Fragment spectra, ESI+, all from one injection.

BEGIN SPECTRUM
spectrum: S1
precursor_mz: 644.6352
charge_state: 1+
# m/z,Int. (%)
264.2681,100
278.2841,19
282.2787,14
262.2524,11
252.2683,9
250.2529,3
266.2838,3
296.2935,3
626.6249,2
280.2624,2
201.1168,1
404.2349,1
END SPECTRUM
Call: ceramide; Cer 18:1;O2/25:1; C43H83NO3; [M+H-H2O]+. Double-bond positions are not determined. RT 33.9 min.
Peak assignments: 282.2787 = C18H36NO+; 278.2841 = C19H36N+; 264.2681 = C18H34N+; 262.2524 = C18H32N+; 252.2683 = C17H34N+

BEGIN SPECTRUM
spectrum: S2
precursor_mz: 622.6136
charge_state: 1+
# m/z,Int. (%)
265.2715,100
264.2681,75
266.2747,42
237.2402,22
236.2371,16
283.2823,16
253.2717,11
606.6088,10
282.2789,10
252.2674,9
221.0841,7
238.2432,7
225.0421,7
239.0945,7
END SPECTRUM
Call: Level 3: Cer 18:1;O2/22:0 | C40H79NO3 | [M+H]+. Double-bond positions are not determined. RT 33.1 min.
Peak assignments: 282.2789 = C18H36NO+; 264.2681 = C18H34N+; 252.2674 = C17H34N+; 236.2371 = C16H30N+

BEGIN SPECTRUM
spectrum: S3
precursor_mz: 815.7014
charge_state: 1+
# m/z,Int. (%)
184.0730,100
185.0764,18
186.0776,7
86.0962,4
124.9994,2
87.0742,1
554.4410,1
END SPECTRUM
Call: Level 3: SM 42:1;O2 | C47H95N2O6P | [M+H]+. Only the total of carbons and double bonds is known. RT 33.9 min.
Peak assignments: 184.0730 = C5H15NO4P+; 86.0962 = C5H12N+

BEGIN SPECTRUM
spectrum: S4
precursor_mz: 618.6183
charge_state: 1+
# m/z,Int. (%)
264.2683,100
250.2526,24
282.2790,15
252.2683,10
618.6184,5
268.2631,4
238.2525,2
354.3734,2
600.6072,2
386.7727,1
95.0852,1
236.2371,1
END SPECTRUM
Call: Lipid: Cer 18:1;O2/23:0 (C41H81NO3, [M+H-H2O]+). RT 34.1 min.
Peak assignments: 618.6184 = C41H80NO2+ (precursor); 282.2790 = C18H36NO+; 264.2683 = C18H34N+; 252.2683 = C17H34N+; 250.2526 = C17H32N+

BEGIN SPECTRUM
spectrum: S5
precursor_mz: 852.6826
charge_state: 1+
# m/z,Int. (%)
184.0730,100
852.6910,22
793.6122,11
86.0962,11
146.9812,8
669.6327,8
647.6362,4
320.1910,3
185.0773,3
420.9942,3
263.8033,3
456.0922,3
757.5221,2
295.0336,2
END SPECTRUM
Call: Ion C50H95NO7P+, likely [M+H]+ of C50H94NO7P; structure open. Class: Glycerophospholipids. Estimated probability 1.00. RT 33.7 min.
Peak assignments: 852.6910 = C50H95NO7P+ (precursor); 669.6327 = C49H81+; 184.0730 = C5H15NO4P+; 86.0962 = C5H12N+

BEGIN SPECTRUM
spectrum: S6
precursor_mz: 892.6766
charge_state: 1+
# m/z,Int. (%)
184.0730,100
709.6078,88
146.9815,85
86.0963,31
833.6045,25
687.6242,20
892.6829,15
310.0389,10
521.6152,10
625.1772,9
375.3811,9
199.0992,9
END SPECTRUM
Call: The ion is C50H96NNaO8P+. Class: Glycerophospholipids. Estimated probability 0.98. RT 33.0 min.
Peak assignments: 892.6829 = C50H96NNaO8P+ (precursor); 146.9815 = C2H5NaO4P+; 86.0963 = C5H12N+

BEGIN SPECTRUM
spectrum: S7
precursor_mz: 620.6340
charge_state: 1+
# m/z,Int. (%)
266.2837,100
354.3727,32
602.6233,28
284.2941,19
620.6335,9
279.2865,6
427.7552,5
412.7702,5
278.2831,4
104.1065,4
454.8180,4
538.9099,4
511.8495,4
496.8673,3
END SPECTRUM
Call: The ion is C41H82NO2+. Estimated probability 1.00. RT 33.7 min.
Peak assignments: 620.6335 = C41H82NO2+ (precursor); 602.6233 = C41H80NO+ (loss of H2O); 354.3727 = C23H48NO+; 284.2941 = C18H38NO+; 278.2831 = C19H36N+; 266.2837 = C18H36N+; 104.1065 = C5H14NO+

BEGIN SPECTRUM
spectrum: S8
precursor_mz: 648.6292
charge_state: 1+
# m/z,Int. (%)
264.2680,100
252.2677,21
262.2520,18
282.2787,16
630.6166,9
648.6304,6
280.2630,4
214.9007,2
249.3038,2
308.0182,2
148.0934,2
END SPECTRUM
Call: Lipid: Cer 18:1;O2/24:1 (C42H81NO3, [M+H]+). Double-bond positions are not determined. RT 34.2 min.
Peak assignments: 648.6304 = C42H82NO3+ (precursor); 630.6166 = C42H80NO2+ (loss of H2O); 282.2787 = C18H36NO+; 280.2630 = C18H34NO+; 264.2680 = C18H34N+; 262.2520 = C18H32N+; 252.2677 = C17H34N+

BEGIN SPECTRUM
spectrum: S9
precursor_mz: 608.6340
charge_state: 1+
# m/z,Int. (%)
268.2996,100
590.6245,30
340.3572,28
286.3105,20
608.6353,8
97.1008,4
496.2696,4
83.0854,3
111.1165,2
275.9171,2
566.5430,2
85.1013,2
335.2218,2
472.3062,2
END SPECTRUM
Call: Ion C40H82NO2+, likely [M+H]+ of C40H81NO2; structure open. Estimated probability 0.83. RT 34.6 min.
Peak assignments: 608.6353 = C40H82NO2+ (precursor); 340.3572 = C22H46NO+; 286.3105 = C18H40NO+; 268.2996 = C18H38N+; 97.1008 = C7H13+
Chance of each structure for C40H81NO2 [M+H]+: N-[(2S,3R)-3-hydroxyoctadecan-2-yl]docosanamide, CCCCCCCCCCCCCCCCCCCCCC(=O)NC(C)C(O)CCCCCCCCCCCCCCC (0.30); other (0.70)

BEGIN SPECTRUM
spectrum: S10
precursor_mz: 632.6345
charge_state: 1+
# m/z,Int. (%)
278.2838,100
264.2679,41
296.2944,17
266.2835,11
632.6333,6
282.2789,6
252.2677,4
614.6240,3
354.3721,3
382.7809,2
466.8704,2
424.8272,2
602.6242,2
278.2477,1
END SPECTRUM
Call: ceramide; Cer 42:1;O2; C42H83NO3; [M+H-H2O]+. Sum composition; the individual chains are not resolved. RT 34.7 min.
Peak assignments: 632.6333 = C42H82NO2+ (precursor); 296.2944 = C19H38NO+; 282.2789 = C18H36NO+; 278.2838 = C19H36N+; 266.2835 = C18H36N+; 264.2679 = C18H34N+

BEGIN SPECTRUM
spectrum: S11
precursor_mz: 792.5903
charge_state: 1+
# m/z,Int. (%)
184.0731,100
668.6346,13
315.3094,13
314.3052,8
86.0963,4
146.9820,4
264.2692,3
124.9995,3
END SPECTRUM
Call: Ion C46H83NO7P+, likely [M+H]+ of C46H82NO7P; structure open. Class: Glycerophospholipids. Estimated probability 0.94. RT 33.9 min.
Peak assignments: 668.6346 = C45H82NO2+; 314.3052 = C19H40NO2+; 184.0731 = C5H15NO4P+

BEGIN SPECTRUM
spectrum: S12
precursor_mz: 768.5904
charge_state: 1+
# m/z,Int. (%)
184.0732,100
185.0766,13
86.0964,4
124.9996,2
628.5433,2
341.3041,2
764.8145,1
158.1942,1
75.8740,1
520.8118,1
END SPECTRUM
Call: Level 3: PC O-36:4 | C44H82NO7P | [M+H]+. Sum composition; the individual chains are not resolved. RT 32.9 min.
Peak assignments: 184.0732 = C5H15NO4P+; 86.0964 = C5H12N+

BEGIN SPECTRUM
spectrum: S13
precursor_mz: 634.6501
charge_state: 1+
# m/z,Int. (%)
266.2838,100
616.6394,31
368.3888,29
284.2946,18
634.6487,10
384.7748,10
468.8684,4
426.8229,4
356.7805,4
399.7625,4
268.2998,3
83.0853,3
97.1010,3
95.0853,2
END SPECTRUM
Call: The ion is C42H84NO2+. Estimated probability 1.00. RT 34.7 min.
Peak assignments: 634.6487 = C42H84NO2+ (precursor); 616.6394 = C42H82NO+ (loss of H2O); 368.3888 = C24H50NO+; 284.2946 = C18H38NO+; 266.2838 = C18H36N+

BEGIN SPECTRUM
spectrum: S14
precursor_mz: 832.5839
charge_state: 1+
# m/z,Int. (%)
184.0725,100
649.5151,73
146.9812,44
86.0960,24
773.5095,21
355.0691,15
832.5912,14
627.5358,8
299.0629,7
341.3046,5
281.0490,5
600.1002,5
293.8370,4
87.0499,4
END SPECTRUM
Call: The ion is C46H84NNaO8P+. Estimated probability 0.97. RT 34.5 min.
Peak assignments: 773.5095 = C43H75NaO8P+ (loss of C3H9N); 341.3046 = C21H41O3+; 146.9812 = C2H5NaO4P+; 86.0960 = C5H12N+

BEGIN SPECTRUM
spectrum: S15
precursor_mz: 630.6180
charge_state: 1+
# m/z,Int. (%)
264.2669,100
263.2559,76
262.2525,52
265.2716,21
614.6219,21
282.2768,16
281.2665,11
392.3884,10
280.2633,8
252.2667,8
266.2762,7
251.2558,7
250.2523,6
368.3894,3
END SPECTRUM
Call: Lipid: Cer 42:2;O2 (C42H81NO3, [M+H-H2O]+). Sum composition; the individual chains are not resolved. RT 33.2 min.
Peak assignments: 392.3884 = C26H50NO+; 280.2633 = C18H34NO+; 264.2669 = C18H34N+; 262.2525 = C18H32N+; 250.2523 = C17H32N+

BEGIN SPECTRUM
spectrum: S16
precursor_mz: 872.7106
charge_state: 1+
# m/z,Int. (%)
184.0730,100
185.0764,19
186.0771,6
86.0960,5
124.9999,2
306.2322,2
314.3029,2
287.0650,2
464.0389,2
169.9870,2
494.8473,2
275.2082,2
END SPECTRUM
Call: [M+H]+ of PC 42:1, C50H98NO8P (rule-based lipid annotation). Only the total of carbons and double bonds is known. RT 34.5 min.
Peak assignments: 184.0730 = C5H15NO4P+; 86.0960 = C5H12N+

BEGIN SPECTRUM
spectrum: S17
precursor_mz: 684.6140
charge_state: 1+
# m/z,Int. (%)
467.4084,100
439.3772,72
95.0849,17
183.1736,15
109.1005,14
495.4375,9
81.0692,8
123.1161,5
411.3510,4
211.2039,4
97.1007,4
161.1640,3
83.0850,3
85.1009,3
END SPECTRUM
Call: Level 3: TG 38:0 | C41H78O6 | [M+NH4]+. RT 34.8 min.
Peak assignments: 495.4375 = C31H59O4+; 467.4084 = C29H55O4+; 439.3772 = C27H51O4+; 183.1736 = C12H23O+; 123.1161 = C9H15+; 109.1005 = C8H13+; 95.0849 = C7H11+; 81.0692 = C6H9+

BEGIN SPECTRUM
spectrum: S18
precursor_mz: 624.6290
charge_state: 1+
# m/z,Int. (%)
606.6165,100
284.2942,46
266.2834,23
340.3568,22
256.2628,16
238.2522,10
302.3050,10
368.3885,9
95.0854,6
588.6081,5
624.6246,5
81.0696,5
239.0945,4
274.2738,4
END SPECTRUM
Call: Cer 40:0;O2, C40H81NO3, [M+H]+ (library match). RT 33.8 min.
Peak assignments: 624.6246 = C40H82NO3+ (precursor); 606.6165 = C40H80NO2+ (loss of H2O); 588.6081 = C40H78NO+ (loss of 2 H2O); 368.3885 = C24H50NO+; 340.3568 = C22H46NO+; 302.3050 = C18H40NO2+; 284.2942 = C18H38NO+; 274.2738 = C16H36NO2+; 266.2834 = C18H36N+; 256.2628 = C16H34NO+; 238.2522 = C16H32N+; 95.0854 = C7H11+

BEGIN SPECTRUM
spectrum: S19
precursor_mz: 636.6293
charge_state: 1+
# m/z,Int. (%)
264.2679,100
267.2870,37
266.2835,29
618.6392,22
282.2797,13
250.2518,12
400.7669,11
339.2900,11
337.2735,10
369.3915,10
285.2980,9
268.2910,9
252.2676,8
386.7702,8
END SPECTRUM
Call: Level 3: Cer 18:1;O2/23:0 | C41H81NO3 | [M+H]+. Double-bond positions are not determined. RT 34.7 min.
Peak assignments: 337.2735 = C21H37O3+; 266.2835 = C18H36N+; 264.2679 = C18H34N+; 252.2676 = C17H34N+; 250.2518 = C17H32N+

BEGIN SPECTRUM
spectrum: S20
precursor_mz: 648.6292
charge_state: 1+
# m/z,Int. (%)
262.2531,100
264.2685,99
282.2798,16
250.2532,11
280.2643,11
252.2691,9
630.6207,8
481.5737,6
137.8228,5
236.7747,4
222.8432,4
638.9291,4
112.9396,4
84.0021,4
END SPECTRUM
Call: Fragments are those of a ceramide. Mass fits Cer 42:2;O2, C42H81NO3, as [M+H]+. Sum composition; the individual chains are not resolved. RT 33.8 min.
Peak assignments: 264.2685 = C18H34N+; 262.2531 = C18H32N+

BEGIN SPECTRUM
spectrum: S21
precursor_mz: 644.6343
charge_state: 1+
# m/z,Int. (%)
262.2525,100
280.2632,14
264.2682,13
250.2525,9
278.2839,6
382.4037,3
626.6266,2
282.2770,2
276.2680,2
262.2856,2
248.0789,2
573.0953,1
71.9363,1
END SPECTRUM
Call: The ion is C43H82NO2+. Estimated probability 0.97. RT 34.3 min.
Peak assignments: 280.2632 = C18H34NO+; 278.2839 = C19H36N+; 264.2682 = C18H34N+; 262.2525 = C18H32N+; 250.2525 = C17H32N+

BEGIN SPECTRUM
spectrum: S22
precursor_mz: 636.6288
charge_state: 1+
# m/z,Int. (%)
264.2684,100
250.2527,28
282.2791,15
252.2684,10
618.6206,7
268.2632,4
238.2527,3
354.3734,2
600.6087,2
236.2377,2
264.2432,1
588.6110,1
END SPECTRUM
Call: ceramide; Cer 18:1;O2/23:0; C41H81NO3; [M+H]+. Double-bond positions are not determined. RT 34.1 min.
Peak assignments: 282.2791 = C18H36NO+; 264.2684 = C18H34N+; 252.2684 = C17H34N+; 250.2527 = C17H32N+

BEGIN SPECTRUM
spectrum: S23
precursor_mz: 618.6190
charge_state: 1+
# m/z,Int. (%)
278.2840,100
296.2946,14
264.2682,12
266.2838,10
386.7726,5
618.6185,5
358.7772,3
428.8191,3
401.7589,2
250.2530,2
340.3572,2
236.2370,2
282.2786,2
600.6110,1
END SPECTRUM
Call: The ion is C41H80NO2+. Class: Sphingolipids. Estimated probability 1.00. RT 33.7 min.
Peak assignments: 618.6185 = C41H80NO2+ (precursor); 296.2946 = C19H38NO+; 278.2840 = C19H36N+; 266.2838 = C18H36N+; 264.2682 = C18H34N+

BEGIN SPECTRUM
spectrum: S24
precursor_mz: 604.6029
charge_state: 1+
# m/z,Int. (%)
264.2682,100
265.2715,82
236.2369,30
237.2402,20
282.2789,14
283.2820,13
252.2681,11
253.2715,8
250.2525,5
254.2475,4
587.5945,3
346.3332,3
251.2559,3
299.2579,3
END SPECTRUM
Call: ceramide; Cer 40:1;O2; C40H79NO3; [M+H-H2O]+. Only the total of carbons and double bonds is known. RT 33.1 min.
Peak assignments: 282.2789 = C18H36NO+; 264.2682 = C18H34N+; 254.2475 = C16H32NO+; 252.2681 = C17H34N+; 250.2525 = C17H32N+; 236.2369 = C16H30N+

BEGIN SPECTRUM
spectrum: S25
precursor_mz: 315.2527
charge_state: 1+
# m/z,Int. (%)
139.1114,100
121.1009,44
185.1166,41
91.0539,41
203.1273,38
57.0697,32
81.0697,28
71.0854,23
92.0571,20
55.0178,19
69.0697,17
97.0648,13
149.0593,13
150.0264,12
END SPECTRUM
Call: Ion C18H35O4+, likely [M+H]+ of C18H34O4; structure open. Estimated probability 1.00. RT 33.2 min.
Peak assignments: 203.1273 = C10H19O4+; 185.1166 = C10H17O3+; 139.1114 = C9H15O+; 121.1009 = C9H13+; 97.0648 = C6H9O+; 91.0539 = C7H7+; 81.0697 = C6H9+; 71.0854 = C5H11+; 69.0697 = C5H9+; 57.0697 = C4H9+; 55.0178 = C3H3O+
Chance of each structure for C18H34O4 [M+H]+: Dibutyl sebacate, CCCCOC(=O)CCCCCCCCC(=O)OCCCC (0.30); 10-octoxy-10-oxodecanoic acid, CCCCCCCCOC(=O)CCCCCCCCC(=O)O (0.04); other (0.66)

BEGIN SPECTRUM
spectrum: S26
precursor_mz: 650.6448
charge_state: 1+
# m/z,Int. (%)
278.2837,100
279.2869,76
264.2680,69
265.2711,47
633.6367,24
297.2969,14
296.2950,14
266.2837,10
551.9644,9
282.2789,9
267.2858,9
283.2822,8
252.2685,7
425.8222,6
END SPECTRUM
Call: Level 3: Cer 42:1;O2 | C42H83NO3 | [M+H]+. Only the total of carbons and double bonds is known. RT 34.7 min.
Peak assignments: 296.2950 = C19H38NO+; 282.2789 = C18H36NO+; 278.2837 = C19H36N+; 266.2837 = C18H36N+; 264.2680 = C18H34N+; 252.2685 = C17H34N+

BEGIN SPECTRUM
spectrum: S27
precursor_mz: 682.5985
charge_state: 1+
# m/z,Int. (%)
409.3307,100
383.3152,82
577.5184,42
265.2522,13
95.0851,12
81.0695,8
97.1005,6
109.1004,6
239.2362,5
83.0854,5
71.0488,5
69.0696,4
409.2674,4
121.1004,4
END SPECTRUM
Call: Ion C41H80NO6+, likely [M+NH4]+ of C41H76O6; structure open. Class: Glycerolipids. Estimated probability 0.98. RT 33.5 min.
Peak assignments: 577.5184 = C37H69O4+; 409.3307 = C25H45O4+; 383.3152 = C23H43O4+; 265.2522 = C18H33O+; 239.2362 = C16H31O+; 121.1004 = C9H13+; 109.1004 = C8H13+; 97.1005 = C7H13+; 95.0851 = C7H11+; 83.0854 = C6H11+; 81.0695 = C6H9+; 71.0488 = C4H7O+; 69.0696 = C5H9+

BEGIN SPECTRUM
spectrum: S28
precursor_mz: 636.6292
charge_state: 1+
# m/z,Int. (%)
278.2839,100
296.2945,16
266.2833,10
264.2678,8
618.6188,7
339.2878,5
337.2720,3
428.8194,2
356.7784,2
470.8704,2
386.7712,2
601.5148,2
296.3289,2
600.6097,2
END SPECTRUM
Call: Ion C41H82NO3+, likely [M+H]+ of C41H81NO3; structure open. Class: Sphingolipids. Estimated probability 0.94. RT 33.7 min.
Peak assignments: 618.6188 = C41H80NO2+ (loss of H2O); 339.2878 = C21H39O3+; 296.2945 = C19H38NO+; 278.2839 = C19H36N+; 266.2833 = C18H36N+; 264.2678 = C18H34N+

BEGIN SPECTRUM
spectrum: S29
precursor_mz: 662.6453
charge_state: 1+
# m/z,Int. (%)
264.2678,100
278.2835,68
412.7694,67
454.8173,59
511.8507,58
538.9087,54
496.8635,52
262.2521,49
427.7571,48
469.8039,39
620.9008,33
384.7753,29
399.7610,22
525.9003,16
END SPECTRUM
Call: Level 3: Cer 43:2;O2 | C43H83NO3 | [M+H]+. Only the total of carbons and double bonds is known. RT 33.9 min.
Peak assignments: 278.2835 = C19H36N+; 264.2678 = C18H34N+; 262.2521 = C18H32N+

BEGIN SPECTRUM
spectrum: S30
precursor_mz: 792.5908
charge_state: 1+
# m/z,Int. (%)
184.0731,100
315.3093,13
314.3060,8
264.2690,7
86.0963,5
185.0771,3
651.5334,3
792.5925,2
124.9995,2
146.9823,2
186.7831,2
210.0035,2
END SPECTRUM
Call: Ion C46H83NO7P+, likely [M+H]+ of C46H82NO7P; structure open. Class: Glycerophospholipids. Estimated probability 0.94. RT 33.0 min.
Peak assignments: 792.5925 = C46H83NO7P+ (precursor); 184.0731 = C5H15NO4P+; 86.0963 = C5H12N+

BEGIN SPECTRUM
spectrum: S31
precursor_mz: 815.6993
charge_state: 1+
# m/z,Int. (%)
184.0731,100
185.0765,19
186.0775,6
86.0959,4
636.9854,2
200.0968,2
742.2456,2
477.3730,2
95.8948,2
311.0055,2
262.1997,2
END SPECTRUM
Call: Fragments are those of a sphingomyelin. Mass fits SM 42:1;O2, C47H95N2O6P, as [M+H]+. Sum composition; the individual chains are not resolved. RT 34.4 min.
Peak assignments: 184.0731 = C5H15NO4P+; 86.0959 = C5H12N+

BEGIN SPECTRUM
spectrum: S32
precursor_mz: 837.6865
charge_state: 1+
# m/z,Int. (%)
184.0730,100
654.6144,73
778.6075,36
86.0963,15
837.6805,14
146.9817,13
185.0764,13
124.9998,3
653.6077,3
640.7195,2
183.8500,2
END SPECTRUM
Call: The ion is C47H95N2NaO6P+. Class: Sphingolipids. Estimated probability 0.94. RT 33.9 min.
Peak assignments: 837.6805 = C47H95N2NaO6P+ (precursor); 778.6075 = C44H86NNaO6P+ (loss of C3H9N); 146.9817 = C2H5NaO4P+; 86.0963 = C5H12N+

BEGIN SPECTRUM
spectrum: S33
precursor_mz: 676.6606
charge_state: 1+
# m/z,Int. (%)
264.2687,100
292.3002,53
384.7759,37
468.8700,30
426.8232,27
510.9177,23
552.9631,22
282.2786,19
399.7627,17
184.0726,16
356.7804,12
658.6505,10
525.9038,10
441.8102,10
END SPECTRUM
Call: [M+H]+ of Cer 44:2;O2, C44H85NO3 (rule-based lipid annotation). RT 34.9 min.
Peak assignments: 292.3002 = C20H38N+; 282.2786 = C18H36NO+; 264.2687 = C18H34N+

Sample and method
Sample origin: Homo sapiens
MS platform: Orbitrap Eclipse
Material: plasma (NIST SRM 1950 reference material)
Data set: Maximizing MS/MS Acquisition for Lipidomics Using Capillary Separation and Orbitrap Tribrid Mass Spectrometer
Keywords: lipidomics, nanoLC, tribrid instrument
